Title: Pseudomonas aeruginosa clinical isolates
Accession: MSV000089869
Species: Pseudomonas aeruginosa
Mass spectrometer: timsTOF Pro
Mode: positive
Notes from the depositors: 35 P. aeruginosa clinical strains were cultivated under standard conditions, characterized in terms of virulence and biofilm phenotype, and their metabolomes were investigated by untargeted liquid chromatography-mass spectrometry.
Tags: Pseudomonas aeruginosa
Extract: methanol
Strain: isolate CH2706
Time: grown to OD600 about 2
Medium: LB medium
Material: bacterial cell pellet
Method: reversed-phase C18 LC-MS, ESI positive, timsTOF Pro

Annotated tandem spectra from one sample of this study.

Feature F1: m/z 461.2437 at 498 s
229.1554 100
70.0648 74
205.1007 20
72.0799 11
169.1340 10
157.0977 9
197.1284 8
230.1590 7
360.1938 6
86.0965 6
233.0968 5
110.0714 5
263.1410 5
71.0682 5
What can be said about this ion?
C20H37N4O6S+; most likely C20H36N4O6S as [M+H]+. No structure assigned. Class: Carboxylic acids and derivatives. Confidence 0.95.
Ranked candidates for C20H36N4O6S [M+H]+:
11% CCC(C)C(NC(=O)C1CCCN1C(=O)C(CCSC)NC(=O)C(N)C(C)O)C(=O)O (in silico)
5% CSCCC(NC(=O)C(N)C(C)O)C(=O)N1CCCC1C(=O)NC(CC(C)C)C(=O)O (in silico)
84% something else
Peak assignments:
233.0968 C17H13O+
229.1554 C11H21N2O3+
197.1284 C10H17N2O2+
169.1340 C9H17N2O+
157.0977 C7H13N2O2+
110.0714 C5H8N3+
86.0965 C5H12N+
72.0799 C4H10N+
70.0648 C4H8N+

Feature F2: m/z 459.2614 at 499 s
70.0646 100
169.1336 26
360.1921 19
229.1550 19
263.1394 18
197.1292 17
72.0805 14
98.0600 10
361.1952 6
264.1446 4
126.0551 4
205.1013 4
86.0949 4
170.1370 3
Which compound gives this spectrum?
C24H35N4O5+; most likely C24H34N4O5 as [M+H]+. No structure assigned. Class: Polypeptides. Confidence 0.98.
Ranked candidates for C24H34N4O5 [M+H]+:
21% CC(C)C(N)C(=O)N1CCCC1C(=O)N1CCCC1C(=O)NC(Cc1ccccc1)C(=O)O (in silico)
79% something else
Peak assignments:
360.1921 C19H26N3O4+ loss of C5H9NO
263.1394 C14H19N2O3+
229.1550 C11H21N2O3+
197.1292 C10H17N2O2+
169.1336 C9H17N2O+
126.0551 C6H8NO2+
98.0600 C5H8NO+
72.0805 C4H10N+
70.0646 C4H8N+

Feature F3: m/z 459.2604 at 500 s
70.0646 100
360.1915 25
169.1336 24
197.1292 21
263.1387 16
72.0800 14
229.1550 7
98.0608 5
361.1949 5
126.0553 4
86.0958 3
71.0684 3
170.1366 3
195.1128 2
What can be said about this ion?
C24H35N4O5+; most likely C24H34N4O5 as [M+H]+. No structure assigned. Class: Polypeptides. Confidence 0.98.
Ranked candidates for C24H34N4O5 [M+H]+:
22% CC(C)C(N)C(=O)N1CCCC1C(=O)N1CCCC1C(=O)NC(Cc1ccccc1)C(=O)O (in silico)
78% something else
Peak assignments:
360.1915 C19H26N3O4+ loss of C5H9NO
263.1387 C14H19N2O3+
229.1550 C11H21N2O3+
197.1292 C10H17N2O2+
169.1336 C9H17N2O+
126.0553 C6H8NO2+
98.0608 C5H8NO+
72.0800 C4H10N+
70.0646 C4H8N+

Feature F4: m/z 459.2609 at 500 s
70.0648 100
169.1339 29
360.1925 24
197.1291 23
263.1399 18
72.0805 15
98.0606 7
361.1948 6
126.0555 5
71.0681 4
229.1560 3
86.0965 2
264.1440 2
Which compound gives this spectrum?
C24H35N4O5+; most likely C24H34N4O5 as [M+H]+. No structure assigned. Confidence 0.99.
Ranked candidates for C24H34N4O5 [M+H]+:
22% CC(C)C(N)C(=O)N1CCCC1C(=O)N1CCCC1C(=O)NC(Cc1ccccc1)C(=O)O (in silico)
78% something else
Peak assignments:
360.1925 C19H26N3O4+ loss of C5H9NO
263.1399 C14H19N2O3+
197.1291 C10H17N2O2+
169.1339 C9H17N2O+
126.0555 C6H8NO2+
98.0606 C5H8NO+
72.0805 C4H10N+
70.0648 C4H8N+

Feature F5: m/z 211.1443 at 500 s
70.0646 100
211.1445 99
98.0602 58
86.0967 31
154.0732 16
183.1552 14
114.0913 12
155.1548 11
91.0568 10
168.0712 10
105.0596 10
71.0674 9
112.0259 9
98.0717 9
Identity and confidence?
Composition C11H19N2O2+; not identified further. Class: Carboxylic acids and derivatives. May be an in-source fragment. Confidence 1.00.
Peak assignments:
211.1445 precursor
155.1548 C9H19N2+ loss of C2O2
154.0732 C7H10N2O2+•
114.0913 C6H12NO+ loss of C5H7NO
98.0602 C5H8NO+
86.0967 C5H12N+
70.0646 C4H8N+

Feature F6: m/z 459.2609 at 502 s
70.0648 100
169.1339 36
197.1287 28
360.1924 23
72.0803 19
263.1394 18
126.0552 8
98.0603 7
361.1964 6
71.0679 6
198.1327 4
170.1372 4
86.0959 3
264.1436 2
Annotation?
C24H35N4O5+; most likely C24H34N4O5 as [M+H]+. No structure assigned. Class: Polypeptides. Confidence 0.98.
Ranked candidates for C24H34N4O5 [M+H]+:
21% CC(C)C(N)C(=O)N1CCCC1C(=O)N1CCCC1C(=O)NC(Cc1ccccc1)C(=O)O (in silico)
79% something else
Peak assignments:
360.1924 C19H26N3O4+ loss of C5H9NO
263.1394 C14H19N2O3+
197.1287 C10H17N2O2+
169.1339 C9H17N2O+
126.0552 C6H8NO2+
98.0603 C5H8NO+
72.0803 C4H10N+
70.0648 C4H8N+

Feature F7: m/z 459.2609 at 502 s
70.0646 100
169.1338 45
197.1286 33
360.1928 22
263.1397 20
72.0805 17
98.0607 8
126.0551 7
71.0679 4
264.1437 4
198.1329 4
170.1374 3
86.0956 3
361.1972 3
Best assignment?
C24H35N4O5+; most likely C24H34N4O5 as [M+H]+. No structure assigned. Class: Polypeptides. Confidence 0.99.
Ranked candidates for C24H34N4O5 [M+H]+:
22% CC(C)C(N)C(=O)N1CCCC1C(=O)N1CCCC1C(=O)NC(Cc1ccccc1)C(=O)O (in silico)
78% something else
Peak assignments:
360.1928 C19H26N3O4+ loss of C5H9NO
263.1397 C14H19N2O3+
197.1286 C10H17N2O2+
169.1338 C9H17N2O+
126.0551 C6H8NO2+
98.0607 C5H8NO+
72.0805 C4H10N+
70.0646 C4H8N+

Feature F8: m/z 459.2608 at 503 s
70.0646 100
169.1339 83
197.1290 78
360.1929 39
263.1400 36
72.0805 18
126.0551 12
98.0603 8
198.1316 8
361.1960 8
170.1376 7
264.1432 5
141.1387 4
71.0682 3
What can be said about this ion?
C24H35N4O5+; most likely C24H34N4O5 as [M+H]+. No structure assigned. Confidence 1.00.
Ranked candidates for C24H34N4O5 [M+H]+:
22% CC(C)C(N)C(=O)N1CCCC1C(=O)N1CCCC1C(=O)NC(Cc1ccccc1)C(=O)O (in silico)
78% something else
Peak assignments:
360.1929 C19H26N3O4+ loss of C5H9NO
263.1400 C14H19N2O3+
197.1290 C10H17N2O2+
169.1339 C9H17N2O+
126.0551 C6H8NO2+
98.0603 C5H8NO+
72.0805 C4H10N+
70.0646 C4H8N+

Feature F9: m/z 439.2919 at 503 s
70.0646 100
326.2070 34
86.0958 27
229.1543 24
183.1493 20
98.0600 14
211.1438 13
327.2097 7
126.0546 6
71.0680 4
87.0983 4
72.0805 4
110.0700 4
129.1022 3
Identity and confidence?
C22H39N4O5+; most likely C22H38N4O5 as [M+H]+. No structure assigned. Class: Polypeptides. Confidence 0.98.
Ranked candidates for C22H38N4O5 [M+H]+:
4% CC(C)CC(N)C(=O)N1CCCC1C(=O)N1CCCC1C(=O)NC(CC(C)C)C(=O)O
4% CCC(C)C(NC(=O)C1CCCN1C(=O)C1CCCN1C(=O)C(N)CC(C)C)C(=O)O (in silico)
3% CCC(C)C(N)C(=O)N1CCCC1C(=O)N1CCCC1C(=O)NC(C(=O)O)C(C)CC (in silico)
3% CCC(C)C(N)C(=O)N1CCCC1C(=O)N1CCCC1C(=O)NC(CC(C)C)C(=O)O (in silico)
86% something else
Peak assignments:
326.2070 C16H28N3O4+
229.1543 C11H21N2O3+
211.1438 C11H19N2O2+
183.1493 C10H19N2O+
126.0546 C6H8NO2+
98.0600 C5H8NO+
86.0958 C5H12N+
70.0646 C4H8N+

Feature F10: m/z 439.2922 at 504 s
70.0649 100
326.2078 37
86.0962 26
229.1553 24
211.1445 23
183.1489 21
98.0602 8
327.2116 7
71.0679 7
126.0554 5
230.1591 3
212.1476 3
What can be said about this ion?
C22H39N4O5+; most likely C22H38N4O5 as [M+H]+. No structure assigned. Class: Polypeptides. Confidence 0.99.
Ranked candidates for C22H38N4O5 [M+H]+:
4% CC(C)CC(N)C(=O)N1CCCC1C(=O)N1CCCC1C(=O)NC(CC(C)C)C(=O)O
4% CCC(C)C(NC(=O)C1CCCN1C(=O)C1CCCN1C(=O)C(N)CC(C)C)C(=O)O (in silico)
3% CCC(C)C(N)C(=O)N1CCCC1C(=O)N1CCCC1C(=O)NC(C(=O)O)C(C)CC (in silico)
3% CCC(C)C(N)C(=O)N1CCCC1C(=O)N1CCCC1C(=O)NC(CC(C)C)C(=O)O (in silico)
86% something else
Peak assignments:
326.2078 C16H28N3O4+
229.1553 C11H21N2O3+
211.1445 C11H19N2O2+
183.1489 C10H19N2O+
126.0554 C6H8NO2+
98.0602 C5H8NO+
86.0962 C5H12N+
70.0649 C4H8N+

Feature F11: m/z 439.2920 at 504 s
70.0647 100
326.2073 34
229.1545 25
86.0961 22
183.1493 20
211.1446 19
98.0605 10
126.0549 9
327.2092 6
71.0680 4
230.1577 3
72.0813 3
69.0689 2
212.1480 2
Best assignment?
C22H39N4O5+; most likely C22H38N4O5 as [M+H]+. No structure assigned. Class: Polypeptides. Confidence 1.00.
Ranked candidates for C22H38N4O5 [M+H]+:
4% CC(C)CC(N)C(=O)N1CCCC1C(=O)N1CCCC1C(=O)NC(CC(C)C)C(=O)O
4% CCC(C)C(NC(=O)C1CCCN1C(=O)C1CCCN1C(=O)C(N)CC(C)C)C(=O)O (in silico)
3% CCC(C)C(N)C(=O)N1CCCC1C(=O)N1CCCC1C(=O)NC(C(=O)O)C(C)CC (in silico)
3% CCC(C)C(N)C(=O)N1CCCC1C(=O)N1CCCC1C(=O)NC(CC(C)C)C(=O)O (in silico)
86% something else
Peak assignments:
326.2073 C16H28N3O4+
229.1545 C11H21N2O3+
211.1446 C11H19N2O2+
183.1493 C10H19N2O+
126.0549 C6H8NO2+
98.0605 C5H8NO+
86.0961 C5H12N+
70.0647 C4H8N+

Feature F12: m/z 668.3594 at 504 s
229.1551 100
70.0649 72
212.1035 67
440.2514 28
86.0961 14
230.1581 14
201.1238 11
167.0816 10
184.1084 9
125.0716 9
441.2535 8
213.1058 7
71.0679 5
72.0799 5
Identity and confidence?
C30H50N7O10+; most likely C30H49N7O10 as [M+H]+. No structure assigned. Confidence 0.97.
Peak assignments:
440.2514 C20H34N5O6+
229.1551 C11H21N2O3+
212.1035 C9H14N3O3+
201.1238 C9H17N2O3+
184.1084 C8H14N3O2+
167.0816 C8H11N2O2+
125.0716 C6H9N2O+
86.0961 C5H12N+
70.0649 C4H8N+

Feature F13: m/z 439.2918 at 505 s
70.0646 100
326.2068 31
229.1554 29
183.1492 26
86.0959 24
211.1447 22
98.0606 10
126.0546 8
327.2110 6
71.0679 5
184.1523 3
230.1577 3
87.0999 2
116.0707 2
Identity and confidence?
C22H39N4O5+; most likely C22H38N4O5 as [M+H]+. No structure assigned. Class: Polypeptides. Confidence 1.00.
Ranked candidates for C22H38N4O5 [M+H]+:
4% CC(C)CC(N)C(=O)N1CCCC1C(=O)N1CCCC1C(=O)NC(CC(C)C)C(=O)O
4% CCC(C)C(NC(=O)C1CCCN1C(=O)C1CCCN1C(=O)C(N)CC(C)C)C(=O)O (in silico)
3% CCC(C)C(N)C(=O)N1CCCC1C(=O)N1CCCC1C(=O)NC(C(=O)O)C(C)CC (in silico)
3% CCC(C)C(N)C(=O)N1CCCC1C(=O)N1CCCC1C(=O)NC(CC(C)C)C(=O)O (in silico)
86% something else
Peak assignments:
326.2068 C16H28N3O4+
229.1554 C11H21N2O3+
211.1447 C11H19N2O2+
183.1492 C10H19N2O+
126.0546 C6H8NO2+
98.0606 C5H8NO+
86.0959 C5H12N+
70.0646 C4H8N+

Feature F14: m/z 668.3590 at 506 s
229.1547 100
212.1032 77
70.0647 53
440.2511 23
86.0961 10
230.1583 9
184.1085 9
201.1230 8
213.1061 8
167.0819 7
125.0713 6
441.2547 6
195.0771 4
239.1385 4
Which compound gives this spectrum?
C30H50N7O10+; most likely C30H49N7O10 as [M+H]+. No structure assigned. Confidence 0.99.
Peak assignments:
229.1547 C11H21N2O3+
212.1032 C9H14N3O3+
201.1230 C9H17N2O3+
195.0771 C9H11N2O3+
184.1085 C8H14N3O2+
167.0819 C8H11N2O2+
125.0713 C6H9N2O+
86.0961 C5H12N+
70.0647 C4H8N+

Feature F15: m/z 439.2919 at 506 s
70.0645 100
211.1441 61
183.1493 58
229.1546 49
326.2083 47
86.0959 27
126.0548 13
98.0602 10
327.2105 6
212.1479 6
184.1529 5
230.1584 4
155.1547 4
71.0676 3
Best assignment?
C22H39N4O5+; most likely C22H38N4O5 as [M+H]+. No structure assigned. Class: Polypeptides. Confidence 0.99.
Ranked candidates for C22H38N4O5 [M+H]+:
4% CC(C)CC(N)C(=O)N1CCCC1C(=O)N1CCCC1C(=O)NC(CC(C)C)C(=O)O
4% CCC(C)C(NC(=O)C1CCCN1C(=O)C1CCCN1C(=O)C(N)CC(C)C)C(=O)O (in silico)
3% CCC(C)C(N)C(=O)N1CCCC1C(=O)N1CCCC1C(=O)NC(C(=O)O)C(C)CC (in silico)
3% CCC(C)C(N)C(=O)N1CCCC1C(=O)N1CCCC1C(=O)NC(CC(C)C)C(=O)O (in silico)
86% something else
Peak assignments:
326.2083 C16H28N3O4+
229.1546 C11H21N2O3+
211.1441 C11H19N2O2+
183.1493 C10H19N2O+
126.0548 C6H8NO2+
98.0602 C5H8NO+
86.0959 C5H12N+
70.0645 C4H8N+

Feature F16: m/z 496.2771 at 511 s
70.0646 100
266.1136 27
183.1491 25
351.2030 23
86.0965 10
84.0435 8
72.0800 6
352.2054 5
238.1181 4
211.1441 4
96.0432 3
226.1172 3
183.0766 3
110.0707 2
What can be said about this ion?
C23H38N5O7+; most likely C23H37N5O7 as [M+H]+. No structure assigned. Class: Polypeptides. Confidence 0.92.
Ranked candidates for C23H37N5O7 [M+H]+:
8% CCC(C)C(NC(=O)C1CCCN1C(=O)CNC(=O)C1CCC(=O)N1)C(=O)NC(C(=O)O)C(C)C (in silico)
6% CC(C)CC(NC(=O)C1CCCN1C(=O)CNC(=O)C1CCC(=O)N1)C(=O)NC(C(=O)O)C(C)C (in silico)
86% something else
Peak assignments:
351.2030 C17H27N4O4+
266.1136 C12H16N3O4+
238.1181 C11H16N3O3+
211.1441 C11H19N2O2+
183.1491 C10H19N2O+
86.0965 C5H12N+
72.0800 C4H10N+
70.0646 C4H8N+

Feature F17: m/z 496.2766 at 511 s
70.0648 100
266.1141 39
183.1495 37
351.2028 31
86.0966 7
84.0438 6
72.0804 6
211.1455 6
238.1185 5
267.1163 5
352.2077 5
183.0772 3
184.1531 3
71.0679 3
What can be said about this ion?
C23H38N5O7+; most likely C23H37N5O7 as [M+H]+. No structure assigned. Class: Polypeptides. Confidence 0.93.
Ranked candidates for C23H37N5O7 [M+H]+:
8% CCC(C)C(NC(=O)C1CCCN1C(=O)CNC(=O)C1CCC(=O)N1)C(=O)NC(C(=O)O)C(C)C (in silico)
6% CC(C)CC(NC(=O)C1CCCN1C(=O)CNC(=O)C1CCC(=O)N1)C(=O)NC(C(=O)O)C(C)C (in silico)
86% something else
Peak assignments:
351.2028 C17H27N4O4+
266.1141 C12H16N3O4+
238.1185 C11H16N3O3+
183.1495 C10H19N2O+
86.0966 C5H12N+
84.0438 C4H6NO+
72.0804 C4H10N+
70.0648 C4H8N+

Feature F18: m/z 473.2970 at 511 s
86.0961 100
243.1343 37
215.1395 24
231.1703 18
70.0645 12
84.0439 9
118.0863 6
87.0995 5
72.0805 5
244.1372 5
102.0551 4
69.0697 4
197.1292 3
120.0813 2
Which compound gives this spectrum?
Composition C22H41N4O7+; not identified further. Confidence 1.00.
Peak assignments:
243.1343 C11H19N2O4+
231.1703 C11H23N2O3+
215.1395 C10H19N2O3+
118.0863 C5H12NO2+
102.0551 C4H8NO2+
86.0961 C5H12N+
84.0439 C4H6NO+
72.0805 C4H10N+
70.0645 C4H8N+

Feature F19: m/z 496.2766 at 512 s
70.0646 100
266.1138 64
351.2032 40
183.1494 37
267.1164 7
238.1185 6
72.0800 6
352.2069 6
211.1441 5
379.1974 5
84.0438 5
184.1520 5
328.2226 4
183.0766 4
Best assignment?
C23H38N5O7+; most likely C23H37N5O7 as [M+H]+. No structure assigned. Class: Polypeptides. Confidence 0.93.
Ranked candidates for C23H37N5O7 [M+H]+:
8% CCC(C)C(NC(=O)C1CCCN1C(=O)CNC(=O)C1CCC(=O)N1)C(=O)NC(C(=O)O)C(C)C (in silico)
6% CC(C)CC(NC(=O)C1CCCN1C(=O)CNC(=O)C1CCC(=O)N1)C(=O)NC(C(=O)O)C(C)C (in silico)
86% something else
Peak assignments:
379.1974 C18H27N4O5+
351.2032 C17H27N4O4+
266.1138 C12H16N3O4+
238.1185 C11H16N3O3+
211.1441 C11H19N2O2+
183.1494 C10H19N2O+
84.0438 C4H6NO+
72.0800 C4H10N+
70.0646 C4H8N+

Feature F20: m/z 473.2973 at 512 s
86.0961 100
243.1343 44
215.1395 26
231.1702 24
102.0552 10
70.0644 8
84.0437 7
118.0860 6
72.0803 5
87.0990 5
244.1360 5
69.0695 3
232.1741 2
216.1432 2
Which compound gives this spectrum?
Composition C22H41N4O7+; not identified further. Confidence 1.00.
Peak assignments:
243.1343 C11H19N2O4+
231.1702 C11H23N2O3+
215.1395 C10H19N2O3+
118.0860 C5H12NO2+
102.0552 C4H8NO2+
86.0961 C5H12N+
84.0437 C4H6NO+
72.0803 C4H10N+
70.0644 C4H8N+

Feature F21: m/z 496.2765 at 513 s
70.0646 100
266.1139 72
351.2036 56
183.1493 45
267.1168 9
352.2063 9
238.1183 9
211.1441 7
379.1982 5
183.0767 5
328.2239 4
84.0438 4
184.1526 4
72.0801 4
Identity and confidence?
C23H38N5O7+; most likely C23H37N5O7 as [M+H]+. No structure assigned. Confidence 0.93.
Ranked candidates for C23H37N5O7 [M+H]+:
8% CCC(C)C(NC(=O)C1CCCN1C(=O)CNC(=O)C1CCC(=O)N1)C(=O)NC(C(=O)O)C(C)C (in silico)
6% CC(C)CC(NC(=O)C1CCCN1C(=O)CNC(=O)C1CCC(=O)N1)C(=O)NC(C(=O)O)C(C)C (in silico)
86% something else
Peak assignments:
379.1982 C18H27N4O5+
351.2036 C17H27N4O4+
328.2239 C16H30N3O4+
266.1139 C12H16N3O4+
238.1183 C11H16N3O3+
211.1441 C11H19N2O2+
183.1493 C10H19N2O+
183.0767 C8H11N2O3+
70.0646 C4H8N+

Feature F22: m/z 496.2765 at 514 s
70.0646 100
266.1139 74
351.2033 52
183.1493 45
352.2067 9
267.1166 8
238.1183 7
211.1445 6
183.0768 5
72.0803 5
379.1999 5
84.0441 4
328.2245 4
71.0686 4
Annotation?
C23H38N5O7+; most likely C23H37N5O7 as [M+H]+. No structure assigned. Class: Polypeptides. Confidence 0.93.
Ranked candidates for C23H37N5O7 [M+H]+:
8% CCC(C)C(NC(=O)C1CCCN1C(=O)CNC(=O)C1CCC(=O)N1)C(=O)NC(C(=O)O)C(C)C (in silico)
6% CC(C)CC(NC(=O)C1CCCN1C(=O)CNC(=O)C1CCC(=O)N1)C(=O)NC(C(=O)O)C(C)C (in silico)
86% something else
Peak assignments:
351.2033 C17H27N4O4+
266.1139 C12H16N3O4+
238.1183 C11H16N3O3+
211.1445 C11H19N2O2+
183.1493 C10H19N2O+
183.0768 C8H11N2O3+
84.0441 C4H6NO+
72.0803 C4H10N+
70.0646 C4H8N+

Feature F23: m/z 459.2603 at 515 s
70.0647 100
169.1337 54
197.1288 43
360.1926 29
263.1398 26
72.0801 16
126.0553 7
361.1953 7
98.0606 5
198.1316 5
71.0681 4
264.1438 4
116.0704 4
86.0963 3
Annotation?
C24H35N4O5+; most likely C24H34N4O5 as [M+H]+. No structure assigned. Confidence 0.99.
Ranked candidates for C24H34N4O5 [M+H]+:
22% CC(C)C(N)C(=O)N1CCCC1C(=O)N1CCCC1C(=O)NC(Cc1ccccc1)C(=O)O (in silico)
78% something else
Peak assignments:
360.1926 C19H26N3O4+ loss of C5H9NO
263.1398 C14H19N2O3+
197.1288 C10H17N2O2+
169.1337 C9H17N2O+
126.0553 C6H8NO2+
98.0606 C5H8NO+
72.0801 C4H10N+
70.0647 C4H8N+

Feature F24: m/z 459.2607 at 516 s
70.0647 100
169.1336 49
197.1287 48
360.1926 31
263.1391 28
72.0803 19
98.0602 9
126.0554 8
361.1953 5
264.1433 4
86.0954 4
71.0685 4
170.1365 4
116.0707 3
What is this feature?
C24H35N4O5+; most likely C24H34N4O5 as [M+H]+. No structure assigned. Class: Polypeptides. Confidence 0.99.
Ranked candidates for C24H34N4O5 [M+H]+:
22% CC(C)C(N)C(=O)N1CCCC1C(=O)N1CCCC1C(=O)NC(Cc1ccccc1)C(=O)O (in silico)
78% something else
Peak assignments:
360.1926 C19H26N3O4+ loss of C5H9NO
263.1391 C14H19N2O3+
197.1287 C10H17N2O2+
169.1336 C9H17N2O+
126.0554 C6H8NO2+
98.0602 C5H8NO+
72.0803 C4H10N+
70.0647 C4H8N+

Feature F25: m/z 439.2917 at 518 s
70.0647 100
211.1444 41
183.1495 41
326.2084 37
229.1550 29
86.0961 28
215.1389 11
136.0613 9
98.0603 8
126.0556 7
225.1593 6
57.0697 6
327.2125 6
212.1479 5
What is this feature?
C22H39N4O5+; most likely C22H38N4O5 as [M+H]+. No structure assigned. Class: Polypeptides. Confidence 0.97.
Ranked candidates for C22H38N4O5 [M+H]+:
4% CC(C)CC(N)C(=O)N1CCCC1C(=O)N1CCCC1C(=O)NC(CC(C)C)C(=O)O
4% CCC(C)C(NC(=O)C1CCCN1C(=O)C1CCCN1C(=O)C(N)CC(C)C)C(=O)O (in silico)
3% CCC(C)C(N)C(=O)N1CCCC1C(=O)N1CCCC1C(=O)NC(C(=O)O)C(C)CC (in silico)
3% CCC(C)C(N)C(=O)N1CCCC1C(=O)N1CCCC1C(=O)NC(CC(C)C)C(=O)O (in silico)
86% something else
Peak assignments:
326.2084 C16H28N3O4+
229.1550 C11H21N2O3+
225.1593 C12H21N2O2+
215.1389 C10H19N2O3+
211.1444 C11H19N2O2+
183.1495 C10H19N2O+
136.0613 C4H10NO4+
126.0556 C6H8NO2+
98.0603 C5H8NO+
86.0961 C5H12N+
70.0647 C4H8N+
57.0697 C4H9+

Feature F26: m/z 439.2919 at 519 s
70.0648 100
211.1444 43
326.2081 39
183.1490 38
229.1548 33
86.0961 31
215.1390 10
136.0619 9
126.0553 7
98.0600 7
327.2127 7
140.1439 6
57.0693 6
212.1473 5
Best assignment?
C22H39N4O5+; most likely C22H38N4O5 as [M+H]+. No structure assigned. Confidence 0.98.
Ranked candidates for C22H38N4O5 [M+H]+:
4% CC(C)CC(N)C(=O)N1CCCC1C(=O)N1CCCC1C(=O)NC(CC(C)C)C(=O)O
4% CCC(C)C(NC(=O)C1CCCN1C(=O)C1CCCN1C(=O)C(N)CC(C)C)C(=O)O (in silico)
3% CCC(C)C(N)C(=O)N1CCCC1C(=O)N1CCCC1C(=O)NC(C(=O)O)C(C)CC (in silico)
3% CCC(C)C(N)C(=O)N1CCCC1C(=O)N1CCCC1C(=O)NC(CC(C)C)C(=O)O (in silico)
86% something else
Peak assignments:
326.2081 C16H28N3O4+
229.1548 C11H21N2O3+
215.1390 C10H19N2O3+
211.1444 C11H19N2O2+
183.1490 C10H19N2O+
140.1439 C9H18N+
126.0553 C6H8NO2+
98.0600 C5H8NO+
86.0961 C5H12N+
70.0648 C4H8N+
57.0693 C4H9+

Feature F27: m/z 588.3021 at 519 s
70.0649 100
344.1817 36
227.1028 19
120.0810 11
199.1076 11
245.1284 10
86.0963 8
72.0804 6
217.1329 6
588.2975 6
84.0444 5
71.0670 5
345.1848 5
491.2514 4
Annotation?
C29H42N5O8+; most likely C29H41N5O8 as [M+H]+. No structure assigned. Class: Polypeptides. Confidence 0.92.
Ranked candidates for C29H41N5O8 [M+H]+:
17% CC(C)C(NC(=O)C(CCC(=O)O)NC(=O)C1CCCN1C(=O)C(Cc1ccccc1)NC(=O)C1CCCN1)C(=O)O (in silico)
5% CC(C)C(NC(=O)C(CCC(=O)O)NC(=O)C1CCCN1C(=O)C1CCCN1C(=O)C(N)Cc1ccccc1)C(=O)O (in silico)
78% something else
Peak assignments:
588.2975 precursor
491.2514 C24H35N4O7+ loss of C5H7NO
344.1817 C15H26N3O6+
245.1284 C14H17N2O2+
227.1028 C10H15N2O4+
217.1329 C13H17N2O+
199.1076 C9H15N2O3+
120.0810 C8H10N+
86.0963 C5H12N+
84.0444 C4H6NO+
72.0804 C4H10N+
70.0649 C4H8N+

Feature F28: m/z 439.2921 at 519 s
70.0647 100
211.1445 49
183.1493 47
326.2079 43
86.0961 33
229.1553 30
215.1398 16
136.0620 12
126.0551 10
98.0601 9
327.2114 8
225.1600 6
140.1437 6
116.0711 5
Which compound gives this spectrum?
C22H39N4O5+; most likely C22H38N4O5 as [M+H]+. No structure assigned. Class: Polypeptides. Confidence 0.97.
Ranked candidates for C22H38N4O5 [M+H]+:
4% CC(C)CC(N)C(=O)N1CCCC1C(=O)N1CCCC1C(=O)NC(CC(C)C)C(=O)O
4% CCC(C)C(NC(=O)C1CCCN1C(=O)C1CCCN1C(=O)C(N)CC(C)C)C(=O)O (in silico)
3% CCC(C)C(N)C(=O)N1CCCC1C(=O)N1CCCC1C(=O)NC(C(=O)O)C(C)CC (in silico)
3% CCC(C)C(N)C(=O)N1CCCC1C(=O)N1CCCC1C(=O)NC(CC(C)C)C(=O)O (in silico)
86% something else
Peak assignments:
326.2079 C16H28N3O4+
229.1553 C11H21N2O3+
225.1600 C12H21N2O2+
215.1398 C10H19N2O3+
211.1445 C11H19N2O2+
183.1493 C10H19N2O+
140.1437 C9H18N+
126.0551 C6H8NO2+
116.0711 C5H10NO2+
98.0601 C5H8NO+
86.0961 C5H12N+
70.0647 C4H8N+

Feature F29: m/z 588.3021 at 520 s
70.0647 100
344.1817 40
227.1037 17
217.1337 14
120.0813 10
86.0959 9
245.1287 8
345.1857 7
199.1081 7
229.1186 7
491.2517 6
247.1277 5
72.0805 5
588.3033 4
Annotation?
C29H42N5O8+; most likely C29H41N5O8 as [M+H]+. No structure assigned. Class: Polypeptides. Confidence 0.92.
Ranked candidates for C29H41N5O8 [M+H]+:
17% CC(C)C(NC(=O)C(CCC(=O)O)NC(=O)C1CCCN1C(=O)C(Cc1ccccc1)NC(=O)C1CCCN1)C(=O)O (in silico)
5% CC(C)C(NC(=O)C(CCC(=O)O)NC(=O)C1CCCN1C(=O)C1CCCN1C(=O)C(N)Cc1ccccc1)C(=O)O (in silico)
78% something else
Peak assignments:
588.3033 precursor
491.2517 C24H35N4O7+ loss of C5H7NO
344.1817 C15H26N3O6+
245.1287 C14H17N2O2+
229.1186 C10H17N2O4+
227.1037 C10H15N2O4+
217.1337 C13H17N2O+
199.1081 C9H15N2O3+
120.0813 C8H10N+
86.0959 C5H12N+
72.0805 C4H10N+
70.0647 C4H8N+

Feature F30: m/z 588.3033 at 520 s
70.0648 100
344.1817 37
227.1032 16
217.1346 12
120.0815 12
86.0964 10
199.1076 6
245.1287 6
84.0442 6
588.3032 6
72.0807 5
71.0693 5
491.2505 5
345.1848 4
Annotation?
C29H42N5O8+; most likely C29H41N5O8 as [M+H]+. No structure assigned. Confidence 0.93.
Ranked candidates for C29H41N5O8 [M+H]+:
17% CC(C)C(NC(=O)C(CCC(=O)O)NC(=O)C1CCCN1C(=O)C(Cc1ccccc1)NC(=O)C1CCCN1)C(=O)O (in silico)
5% CC(C)C(NC(=O)C(CCC(=O)O)NC(=O)C1CCCN1C(=O)C1CCCN1C(=O)C(N)Cc1ccccc1)C(=O)O (in silico)
78% something else
Peak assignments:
588.3032 precursor
491.2505 C24H35N4O7+ loss of C5H7NO
344.1817 C15H26N3O6+
245.1287 C14H17N2O2+
227.1032 C10H15N2O4+
217.1346 C13H17N2O+
199.1076 C9H15N2O3+
120.0815 C8H10N+
86.0964 C5H12N+
84.0442 C4H6NO+
72.0807 C4H10N+
70.0648 C4H8N+

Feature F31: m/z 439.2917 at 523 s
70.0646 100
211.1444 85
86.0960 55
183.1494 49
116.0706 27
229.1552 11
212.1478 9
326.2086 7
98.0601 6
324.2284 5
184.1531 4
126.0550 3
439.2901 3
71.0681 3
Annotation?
C22H39N4O5+; most likely C22H38N4O5 as [M+H]+. No structure assigned. Class: Polypeptides. Confidence 0.97.
Ranked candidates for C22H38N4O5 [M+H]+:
4% CC(C)CC(N)C(=O)N1CCCC1C(=O)N1CCCC1C(=O)NC(CC(C)C)C(=O)O
4% CCC(C)C(NC(=O)C1CCCN1C(=O)C1CCCN1C(=O)C(N)CC(C)C)C(=O)O (in silico)
3% CCC(C)C(N)C(=O)N1CCCC1C(=O)N1CCCC1C(=O)NC(C(=O)O)C(C)CC (in silico)
3% CCC(C)C(N)C(=O)N1CCCC1C(=O)N1CCCC1C(=O)NC(CC(C)C)C(=O)O (in silico)
86% something else
Peak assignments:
439.2901 precursor
326.2086 C16H28N3O4+
324.2284 C17H30N3O3+
229.1552 C11H21N2O3+
211.1444 C11H19N2O2+
183.1494 C10H19N2O+
116.0706 C5H10NO2+
98.0601 C5H8NO+
86.0960 C5H12N+
70.0646 C4H8N+

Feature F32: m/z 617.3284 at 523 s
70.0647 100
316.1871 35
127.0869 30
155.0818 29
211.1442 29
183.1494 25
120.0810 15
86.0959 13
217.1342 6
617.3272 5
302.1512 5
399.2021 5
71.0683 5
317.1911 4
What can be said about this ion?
C30H45N6O8+; most likely C30H44N6O8 as [M+H]+. No structure assigned. Class: Polypeptides. Confidence 0.98.
Ranked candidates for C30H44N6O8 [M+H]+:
8% CC(C)CC(NC(=O)C1CCCN1C(=O)C(Cc1ccccc1)NC(=O)C1CCCN1C(=O)CN)C(=O)NC(CO)C(=O)O (in silico)
8% CCC(C)C(NC(=O)C1CCCN1C(=O)C(Cc1ccccc1)NC(=O)C1CCCN1C(=O)CN)C(=O)NC(CO)C(=O)O (in silico)
84% something else
Peak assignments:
617.3272 precursor
316.1871 C14H26N3O5+
302.1512 C16H20N3O3+
217.1342 C13H17N2O+
211.1442 C11H19N2O2+
183.1494 C10H19N2O+
155.0818 C7H11N2O2+
127.0869 C6H11N2O+
120.0810 C8H10N+
86.0959 C5H12N+
70.0647 C4H8N+

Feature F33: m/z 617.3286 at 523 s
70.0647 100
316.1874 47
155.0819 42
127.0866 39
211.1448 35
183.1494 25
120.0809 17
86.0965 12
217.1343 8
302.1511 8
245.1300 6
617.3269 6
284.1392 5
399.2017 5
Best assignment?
C30H45N6O8+; most likely C30H44N6O8 as [M+H]+. No structure assigned. Class: Polypeptides. Confidence 0.98.
Ranked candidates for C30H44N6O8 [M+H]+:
8% CC(C)CC(NC(=O)C1CCCN1C(=O)C(Cc1ccccc1)NC(=O)C1CCCN1C(=O)CN)C(=O)NC(CO)C(=O)O (in silico)
8% CCC(C)C(NC(=O)C1CCCN1C(=O)C(Cc1ccccc1)NC(=O)C1CCCN1C(=O)CN)C(=O)NC(CO)C(=O)O (in silico)
84% something else
Peak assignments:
617.3269 precursor
316.1874 C14H26N3O5+
302.1511 C16H20N3O3+
284.1392 C16H18N3O2+
217.1343 C13H17N2O+
211.1448 C11H19N2O2+
183.1494 C10H19N2O+
155.0819 C7H11N2O2+
127.0866 C6H11N2O+
120.0809 C8H10N+
86.0965 C5H12N+
70.0647 C4H8N+
